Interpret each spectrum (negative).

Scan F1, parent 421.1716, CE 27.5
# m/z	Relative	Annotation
59.0138	100	C2H3O2-
89.0245	56	C3H5O3-
71.0138	34	C3H3O2-
119.0351	18	C4H7O4-
179.0562	18	C6H11O6-
101.0245	17	C4H5O3-
113.0246	13	C5H5O3-
143.0350	5	C6H7O4-
85.0296	5	C4H5O2-
161.0458	4	C6H9O5-
343.1395	4
95.0141	3
131.0352	3
61.9883	3
87.0088	2
361.1519	2
ID: Ion formula C18H29O11-; adduct and structure open. Confidence 1.00.

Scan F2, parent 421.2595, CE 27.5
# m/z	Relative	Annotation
421.2593	100	C24H37O6- (precursor)
403.2487	47	C24H35O5- (loss of H2O)
233.1545	27	C15H21O2- (loss of C9H16O4)
171.1027	21	C9H15O3-
249.1495	10	C15H21O3- (loss of C9H16O3)
125.0972	8	C8H13O-
83.0514	6	C5H7O-
404.2516	6
211.1341	6	C12H19O3-
385.2384	5	C24H33O4- (loss of 2 H2O)
205.1597	4	C14H21O-
97.0671	3
59.0146	3	C2H3O2-
61.9892	3
231.1390	3	C15H19O2- (loss of C9H18O4)
116.9286	3
341.2480	3
209.1183	3	C12H17O3-
221.1547	3	C14H21O2-
257.1757	3	C14H25O4- (loss of C10H12O2)
111.0815	2	C7H11O-
85.0670	2	C5H9O-
377.2681	2
109.0673	2
192.0433	2
331.2635	2
123.0816	2
215.1434	2
251.1654	2
187.1488	2
359.2589	2
393.2659	2
234.1597	1
189.1666	1
375.2542	1
115.9221	1
ID: Ion formula C24H37O6-; adduct and structure open. Confidence 1.00.

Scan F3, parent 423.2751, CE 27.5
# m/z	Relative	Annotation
211.1339	100	C12H19O3-
405.2644	15	C24H37O5- (loss of H2O)
183.1394	6	C11H19O2-
212.1374	5
209.1178	4
354.0995	3
61.9881	2
ID: Ion formula C24H39O6-; adduct and structure open. Confidence 1.00.

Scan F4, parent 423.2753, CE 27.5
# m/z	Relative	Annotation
211.1339	100	C12H19O3-
405.2643	11	C24H37O5- (loss of H2O)
183.1385	6	C11H19O2-
212.1373	5
193.1238	2
61.9882	2
ID: Ion formula C24H39O6-; adduct and structure open. Confidence 1.00.

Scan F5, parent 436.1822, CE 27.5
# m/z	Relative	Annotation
89.0244	100	C3H5O3-
59.0138	83	C2H3O2-
393.1763	73	C17H29O10- (loss of HNCO)
71.0138	59	C3H3O2-
149.0455	45	C5H9O5-
101.0245	36	C4H5O3-
179.0564	23	C6H11O6-
119.0347	21	C4H7O4-
113.0245	18	C5H5O3-
131.0352	15	C5H7O4-
108.0216	13	C6H4O2-•
152.0116	13	C7H4O4-•
85.0294	13	C4H5O2-
261.1341	11	C12H21O6- (loss of C6H9NO5)
191.0558	10	C7H11O6-
73.0295	9	C3H5O2-
137.0247	8	C7H5O3-
161.0456	7	C6H9O5-
109.0300	7	C6H5O2-
394.1813	6
153.0178	5
154.0224	5
99.0087	4	C4H3O3-
143.0350	4	C6H7O4-
409.7390	4
110.0328	4
93.0344	4
78.0420	3
159.1546	3
ID: Ion formula C18H30NO11-; adduct and structure open. Confidence 0.94.

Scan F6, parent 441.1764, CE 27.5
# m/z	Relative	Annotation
59.0138	100	C2H3O2-
441.1778	86	C21H29O10- (precursor)
71.0138	50	C3H3O2-
89.0244	48	C3H5O3-
101.0244	34	C4H5O3-
119.0350	25	C4H7O4-
330.1318	24	C15H22O8-•
113.0244	22	C5H5O3-
161.0244	16	C9H5O3-
139.0765	15	C8H11O2-
331.1395	14	C15H23O8- (loss of C6H6O2)
133.0659	12	C9H9O-
85.0295	11	C4H5O2-
161.0454	8	C6H9O5-
109.0295	7	C6H5O2-
179.0563	5	C6H11O6-
397.1868	5	C20H29O8- (loss of CO2)
191.0565	5	C7H11O6-
133.0294	5	C8H5O2-
147.0455	4
179.0353	4
135.0456	3
205.1237	3
95.0139	3
149.0609	3
217.1236	3
235.1348	3
73.0296	3
281.0677	3
83.0139	2
143.0352	2
55.0187	2
57.0345	2
122.0375	2
169.0873	2
ID: Likely formula C21H30O10 ([M-H]-, ion C21H29O10-). Confidence 0.99.
Structure candidates for C21H30O10 [M-H]-, most likely first: 0.46 CC(C=CC1(O)C(C)=CC(=O)CC1(C)COC1OC(CO)C(O)C(O)C1O)=CC(=O)O; 0.11 CC(C=CC1(O)C(COC2OC(CO)C(O)C(O)C2O)=CC(=O)CC1(C)C)=CC(=O)O; 0.43 other

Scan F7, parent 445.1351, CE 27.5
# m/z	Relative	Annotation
445.1346	100	C19H25O12- (precursor)
59.0138	23	C2H3O2-
72.9931	19	C2HO3-
221.0817	18	C12H13O4-
139.0400	12	C7H7O3-
151.0400	11	C8H7O3-
71.0138	10	C3H3O2-
95.0503	10	C6H7O-
213.0403	9	C9H9O6-
107.0502	8	C7H7O-
89.0244	7	C3H5O3-
239.0924	7	C12H15O5-
69.0346	6	C4H5O-
101.0246	6	C4H5O3-
169.0507	5	C8H9O4-
265.0713	4
159.0816	4	C11H11O-
123.0454	3	C7H7O2-
121.0660	3	C8H9O-
401.1452	3	C18H25O10- (loss of CO2)
175.0763	3	C11H11O2-
113.0245	3	C5H5O3-
195.0298	3	C9H7O5-
147.0813	2	C10H11O-
119.0351	2	C4H7O4-
119.0501	2	C8H7O-
133.0656	2	C9H9O-
85.0294	2	C4H5O2-
157.0656	2	C11H9O-
203.0709	2	C12H11O3-
97.0662	1	C6H9O-
211.0973	1	C11H15O4-
87.0087	1	C3H3O3-
137.0611	1	C8H9O2-
151.0764	1	C9H11O2-
95.0136	1	C5H3O2-
ID: Likely formula C19H26O12 ([M-H]-, ion C19H25O12-). Confidence 1.00.
Structure candidates for C19H26O12 [M-H]-, most likely first: 0.16 C=CC1C(OC2OC(CO)C(O)C(O)C2O)OC=C(C(=O)O)C1C=CCC(O)C(=O)O (in silico); 0.84 other

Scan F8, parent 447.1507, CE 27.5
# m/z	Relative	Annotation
153.0558	100	C8H9O3-
123.0453	82	C7H7O2-
59.0138	26	C2H3O2-
101.0245	22	C4H5O3-
225.0766	17	C11H13O5-
293.0883	9	C11H17O9- (loss of C8H10O3)
447.1492	8	C19H27O12- (precursor)
89.0245	8	C3H5O3-
68.9982	5	C3HO2-
71.0138	5	C3H3O2-
125.0246	4	C6H5O3-
233.0664	4
135.0450	4
154.0592	2
149.0458	2
ID: Likely formula C19H28O12 ([M-H]-, ion C19H27O12-). Confidence 0.99.
Structure candidates for C19H28O12 [M-H]-, most likely first: 0.08 OCCc1ccc(OC2OC(COC3OCC(O)(CO)C3O)C(O)C(O)C2O)c(O)c1 (in silico); 0.06 OCCc1ccc(O)c(OC2OC(COC3OCC(O)(CO)C3O)C(O)C(O)C2O)c1; 0.86 other

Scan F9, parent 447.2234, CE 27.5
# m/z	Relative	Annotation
59.0138	100	C2H3O2-
89.0245	16	C3H5O3-
179.0562	13	C6H11O6-
71.0138	9	C3H3O2-
119.0351	6	C4H7O4-
101.0245	5	C4H5O3-
113.0244	4
161.0463	3
ID: Ion formula C21H35O10-; adduct and structure open. Confidence 1.00.

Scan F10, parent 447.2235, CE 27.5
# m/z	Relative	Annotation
59.0138	100	C2H3O2-
101.0245	10	C4H5O3-
225.0769	9	C11H13O5-
207.1389	4	C13H19O2-
387.2018	4
71.0138	4
161.0455	3
189.1288	3
89.0244	2
61.9883	2
68.9981	2
123.0451	2
ID: Ion formula C21H35O10-; adduct and structure open. Class: Prenol lipids. Confidence 1.00.

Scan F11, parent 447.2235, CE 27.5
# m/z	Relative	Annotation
59.0138	100	C2H3O2-
89.0245	9	C3H5O3-
387.2022	8	C19H31O8- (loss of C2H4O2)
71.0138	6	C3H3O2-
119.0351	4	C4H7O4-
101.0245	4	C4H5O3-
161.0456	4
113.0243	4
179.0566	3
ID: Ion formula C21H35O10-; adduct and structure open. Class: Prenol lipids. Confidence 1.00.

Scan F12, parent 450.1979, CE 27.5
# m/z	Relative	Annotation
61.9883	100
59.0138	23	C2H3O2-
89.0244	6	C3H5O3-
71.0138	5	C3H3O2-
101.0245	5	C4H5O3-
119.0350	2
ID: Formula only (level 4): ion C19H32NO11-; adduct uncertain.

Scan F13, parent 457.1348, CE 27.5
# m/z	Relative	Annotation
457.1350	100	C20H25O12- (precursor)
127.0401	48	C6H7O3-
225.0403	29	C10H9O6-
101.0244	28	C4H5O3-
153.0557	27	C8H9O3-
59.0137	23	C2H3O2-
69.0345	23	C4H5O-
181.0508	21	C9H9O4-
68.9982	16	C3HO2-
113.0245	16	C5H5O3-
121.0296	16	C7H5O2-
93.0346	15	C6H5O-
161.0244	15	C9H5O3-
67.0188	12	C4H3O-
71.0138	10	C3H3O2-
89.0244	9	C3H5O3-
149.0246	8	C8H5O3-
121.0660	7	C8H9O-
149.0607	7	C9H9O2-
193.0506	6	C10H9O4-
99.0090	5	C4H3O3-
133.0295	4	C8H5O2-
397.1136	4	C18H21O10- (loss of C2H4O2)
383.0977	4
135.0450	4	C8H7O2-
179.0348	4	C9H7O4-
119.0349	4	C4H7O4-
277.0722	4	C14H13O6- (loss of C6H12O6)
85.0295	3	C4H5O2-
207.0296	2	C10H7O5-
123.0451	2	C7H7O2-
107.0500	2	C7H7O-
173.0602	2	C11H9O2-
65.0396	2	C5H5-
95.0502	2	C6H7O-
137.0240	2
ID: Formula C20H26O12 ([M-H]-), rings plus double bonds: 8. No structure assigned.

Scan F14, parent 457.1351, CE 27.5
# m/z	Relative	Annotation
161.0244	100	C9H5O3-
383.0983	57	C17H19O10- (loss of C3H6O2)
133.0295	28	C8H5O2-
179.0349	23	C9H7O4-
135.0452	19	C8H7O2-
281.0665	19	C13H13O7- (loss of C7H12O5)
221.0456	10	C11H9O5-
251.0558	10	C12H11O6-
457.1356	9	C20H25O12- (precursor)
341.0872	9
85.0296	8	C4H5O2-
59.0138	6	C2H3O2-
71.0139	5	C3H3O2-
384.1003	4
177.0558	4	C10H9O3-
149.0609	3
101.0245	3
162.0284	3
73.0293	2
ID: Ion formula C20H25O12-; adduct and structure open. Confidence 1.00.

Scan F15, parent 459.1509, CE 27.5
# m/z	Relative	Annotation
459.1500	100	C20H27O12- (precursor)
69.0345	47	C4H5O-
151.0400	41	C8H7O3-
183.0662	31	C9H11O4-
123.0452	29	C7H7O2-
101.0244	27	C4H5O3-
59.0138	27	C2H3O2-
227.0562	22	C10H11O6-
71.0139	13	C3H3O2-
68.9981	11	C3HO2-
89.0244	11	C3H5O3-
67.0188	8	C4H3O-
107.0502	5	C7H7O-
121.0294	5	C7H5O2-
99.0451	5	C5H7O2-
108.0216	5	C6H4O2-•
221.0813	5
135.0451	4	C8H7O2-
95.0503	4	C6H7O-
127.0404	4	C6H7O3-
149.0457	3	C5H9O5-
93.0348	3	C6H5O-
113.0244	3	C5H5O3-
119.0353	3	C4H7O4-
161.0244	3	C9H5O3-
133.0294	3	C8H5O2-
99.0091	2	C4H3O3-
297.1080	2
109.0293	2	C6H5O2-
85.0300	2	C4H5O2-
161.0470	2
149.0246	2	C8H5O3-
392.1496	2
226.1224	2
ID: Likely formula C20H28O12 ([M-H]-, ion C20H27O12-). Confidence 1.00.

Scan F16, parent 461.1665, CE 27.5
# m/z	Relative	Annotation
153.0558	100	C8H9O3-
123.0453	64	C7H7O2-
461.1665	4	C20H29O12- (precursor)
61.9883	2
154.0592	2
ID: Ion formula C20H29O12-; adduct and structure open. Class: Organooxygen compounds. Confidence 1.00.

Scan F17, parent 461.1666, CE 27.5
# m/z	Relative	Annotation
153.0558	100	C8H9O3-
123.0453	66	C7H7O2-
61.9883	9
59.0138	5	C2H3O2-
461.1684	4	C20H29O12- (precursor)
154.0591	3
89.0246	2
71.0138	2
ID: Likely formula C20H30O12 ([M-H]-, ion C20H29O12-). Class: Organooxygen compounds. Confidence 0.99.

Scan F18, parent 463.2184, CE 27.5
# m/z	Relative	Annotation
89.0244	100	C3H5O3-
59.0138	90	C2H3O2-
149.0455	71	C5H9O5-
463.2186	69	C21H35O11- (precursor)
71.0138	63	C3H3O2-
101.0244	51	C4H5O3-
99.0088	26	C4H3O3-
73.0295	24	C3H5O2-
131.0350	20	C5H7O4-
191.0562	18	C7H11O6-
113.0245	16	C5H5O3-
119.0350	14	C4H7O4-
85.0295	12	C4H5O2-
331.1762	10	C16H27O7- (loss of C5H8O4)
161.0456	8	C6H9O5-
125.0245	6	C6H5O3-
179.0563	6	C6H11O6-
251.0770	6	C9H15O8-
83.0139	5	C4H3O2-
143.0346	4
221.0661	3
293.0876	3
55.0187	3
97.0296	3
95.0139	2
233.0659	2
57.0345	2
87.0085	2
ID: Likely formula C21H36O11 ([M-H]-, ion C21H35O11-). Class: Prenol lipids. Confidence 0.97.
